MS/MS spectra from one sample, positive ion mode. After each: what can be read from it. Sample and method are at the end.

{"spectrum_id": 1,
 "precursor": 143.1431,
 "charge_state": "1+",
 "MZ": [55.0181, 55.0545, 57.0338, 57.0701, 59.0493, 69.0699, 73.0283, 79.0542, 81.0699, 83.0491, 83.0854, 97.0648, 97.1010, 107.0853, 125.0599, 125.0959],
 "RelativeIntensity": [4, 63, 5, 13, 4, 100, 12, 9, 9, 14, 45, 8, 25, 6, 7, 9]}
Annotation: Ion C9H19O+, likely [M+H]+ of C9H18O; structure open. (p = 0.95). tR 1.0 min.
Peak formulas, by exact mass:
- 55.0545 C4H7+ (loss of C5H12O)
- 57.0338 C3H5O+ (loss of C6H14)
- 57.0701 C4H9+ (loss of C5H10O)
- 59.0493 C3H7O+ (loss of C6H12)
- 69.0699 C5H9+ (loss of C4H10O)
- 81.0699 C6H9+ (loss of C3H10O)
- 83.0854 C6H11+ (loss of C3H8O)
- 97.1010 C7H13+ (loss of C2H6O)

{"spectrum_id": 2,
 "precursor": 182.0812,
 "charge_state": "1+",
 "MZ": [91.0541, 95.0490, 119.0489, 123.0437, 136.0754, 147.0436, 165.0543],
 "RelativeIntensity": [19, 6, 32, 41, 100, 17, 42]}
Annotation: Ion formula C9H12NO3+; adduct and structure open. (p = 1.00). tR 1.1 min.
Peak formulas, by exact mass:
- 91.0541 C7H7+ (loss of C2H5NO3)
- 95.0490 C6H7O+ (loss of C3H5NO2)
- 119.0489 C8H7O+ (loss of CH5NO2)
- 123.0437 C7H7O2+ (loss of C2H5NO)
- 136.0754 C8H10NO+ (loss of CH2O2)
- 147.0436 C9H7O2+ (loss of H2O + NH3)
- 165.0543 C9H9O3+ (loss of NH3)

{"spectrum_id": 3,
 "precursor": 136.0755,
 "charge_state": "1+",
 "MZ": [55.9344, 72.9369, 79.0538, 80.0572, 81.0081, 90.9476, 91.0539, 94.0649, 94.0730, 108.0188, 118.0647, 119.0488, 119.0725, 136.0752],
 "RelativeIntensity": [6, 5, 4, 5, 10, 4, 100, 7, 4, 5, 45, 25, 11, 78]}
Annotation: Ion formula C8H10NO+; adduct and structure open. May be an in-source fragment. (p = 1.00). tR 1.1 min.
Peak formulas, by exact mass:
- 79.0538 C6H7+ (loss of C2H3NO)
- 91.0539 C7H7+ (loss of CH3NO)
- 94.0649 C6H8N+ (loss of C2H2O)
- 118.0647 C8H8N+ (loss of H2O)
- 119.0488 C8H7O+ (loss of NH3)
- 119.0725 C8H9N+•
- 136.0752 C8H10NO+ precursor

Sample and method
Organism: Mus musculus
Acquired on: Q Exactive
Dataset: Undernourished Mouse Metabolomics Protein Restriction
